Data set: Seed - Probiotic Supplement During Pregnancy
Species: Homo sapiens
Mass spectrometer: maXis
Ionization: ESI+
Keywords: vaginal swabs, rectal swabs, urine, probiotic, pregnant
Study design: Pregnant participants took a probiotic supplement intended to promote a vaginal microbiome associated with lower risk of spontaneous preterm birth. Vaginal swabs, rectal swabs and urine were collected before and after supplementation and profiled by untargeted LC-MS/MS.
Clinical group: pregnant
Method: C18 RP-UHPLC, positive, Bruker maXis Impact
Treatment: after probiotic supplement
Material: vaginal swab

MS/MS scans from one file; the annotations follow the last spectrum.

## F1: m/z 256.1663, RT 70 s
97.0642 : 17 = C6H9O+ (C6H13N3O2 lost), 135.0927 : 8 = C8H11N2+ (C4H11NO3 lost), 140.9194 : 5, 164.1190 : 100 = C9H14N3+ (C3H8O3 lost), 167.1167 : 6 = C9H15N2O+ (C3H7NO2 lost), 182.1304 : 12, 192.1146 : 49 = C10H14N3O+ (C2H8O2 lost), 193.1178 : 7, 210.1240 : 12 = C10H16N3O2+ (C2H6O lost), 238.1580 : 18 = C12H20N3O2+ (H2O lost)
## F2: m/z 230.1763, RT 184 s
72.0811 : 11 = C4H10N+ (C8H14O3 lost), 82.0690 : 6, 94.0679 : 8, 95.0857 : 9 = C7H11+ (C5H13NO3 lost), 97.0891 : 5, 124.1135 : 5 = C8H14N+ (C4H10O3 lost), 156.1759 : 10 = C10H22N+ (C2H2O3 lost), 164.1424 : 7 = C11H18N+ (CH6O3 lost), 166.1592 : 44 = C11H20N+ (CH2O2 + H2O lost), 184.1709 : 100 = C11H22NO+ (CH2O2 lost), 185.1745 : 11
## F3: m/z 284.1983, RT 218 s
83.0519 : 10, 114.0669 : 100 = C4H8N3O+ (C10H18O2 lost), 115.0674 : 7, 122.0730 : 33, 139.1118 : 25 = C9H15O+ (C5H11N3O2 lost), 150.0654 : 13 = C7H8N3O+ (C7H18O2 lost), 163.1222 : 11 = C10H15N2+ (C4H11NO3 lost), 171.1392 : 8 = C10H19O2+ (C4H7N3O lost), 179.1549 : 13 = C11H19N2+ (C3H7NO3 lost), 180.1565 : 8, 192.1490 : 14 = C11H18N3+ (C3H8O3 lost), 206.1659 : 91 = C12H20N3+ (C2H6O3 lost), 207.1669 : 8, 220.1424 : 7 = C12H18N3O+ (C2H8O2 lost), 234.1624 : 37 = C13H20N3O+ (CH6O2 lost), 238.1560 : 6 = C12H20N3O2+ (C2H6O lost), 252.1703 : 86 = C13H22N3O2+ (CH4O lost), 253.1743 : 11
## F4: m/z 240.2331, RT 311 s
69.0720 : 1, 71.0865 : 3 = C5H11+ (C10H19NO lost), 81.0710 : 1 = C6H9+ (C9H21NO lost), 83.0856 : 1 = C6H11+ (C9H19NO lost), 85.1024 : 5 = C6H13+ (C9H17NO lost), 95.0857 : 5 = C7H11+ (C8H19NO lost), 97.1011 : 1 = C7H13+ (C8H17NO lost), 99.1169 : 1 = C7H15+ (C8H15NO lost), 105.0339 : 2, 109.1019 : 5 = C8H13+ (C7H17NO lost), 123.1187 : 1 = C9H15+ (C6H15NO lost), 163.0765 : 1, 165.1645 : 2 = C12H21+ (C3H9NO lost), 183.1756 : 12 = C12H23O+ (C3H7N lost), 184.1777 : 2, 240.2332 : 100 = precursor
## F5: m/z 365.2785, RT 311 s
126.0540 : 27, 183.1753 : 7 = C12H23O+ (C7H15N2NaO2 lost), 240.2334 : 100 = C15H30NO+ (C4H8NNaO2 lost), 241.2369 : 14, 262.2161 : 47, 263.2176 : 9, 307.2727 : 92, 308.2775 : 17, 365.2776 : 33 = precursor
## F6: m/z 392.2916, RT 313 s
114.0670 : 10 = C4H8N3O+, 300.9812 : 2, 346.2825 : 4 = C21H36N3O+ (CH2O2 lost), 359.2197 : 2, 365.3053 : 3, 374.2816 : 19 = C22H36N3O2+ (H2O lost), 375.2812 : 3, 376.2944 : 4, 392.2905 : 100 = precursor
## F7: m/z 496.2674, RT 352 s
83.0856 : 7 = C6H11+, 93.0684 : 5 = C7H9+, 95.0863 : 5 = C7H11+, 109.1017 : 5 = C8H13+, 121.1013 : 11 = C9H13+, 139.1128 : 8 = C9H15O+, 173.0217 : 6, 233.0786 : 7, 237.2195 : 5 = C16H29O+, 311.2577 : 100 = C19H35O3+ (C3H8NO6P lost), 312.2625 : 27, 324.2520 : 4 = C19H34NO3+ (C3H9O6P lost), 493.1844 : 19, 493.3091 : 8, 494.1795 : 8, 494.3190 : 5

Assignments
F1 (256.1663): Best formula C12H21N3O3 as [M+H]+; not identified further.
F2 (230.1763): Ion C12H24NO3+, likely [M+H]+ of C12H23NO3; structure open.
F3 (284.1983): Ion C14H26N3O3+, likely [M+H]+ of C14H25N3O3; structure open.
F4 (240.2331): The ion is C15H30NO+.
F5 (365.2785): [M+Na]+ of C19H38N2O3: Lauramidopropyl betaine, CCCCCCCCCCCC(=O)NCCC[N+](C)(C)CC(=O)[O-], or an isomer much like it. Likely class: Carboxylic acids and derivatives.
Ranked candidates for C19H38N2O3 [M+Na]+: Lauramidopropyl betaine, CCCCCCCCCCCC(=O)NCCC[N+](C)(C)CC(=O)[O-]: 97%; not listed: 3%
F6 (392.2916): Ion formula probably C22H38N3O3+.
F7 (496.2674): The ion is C22H43NO9P+.
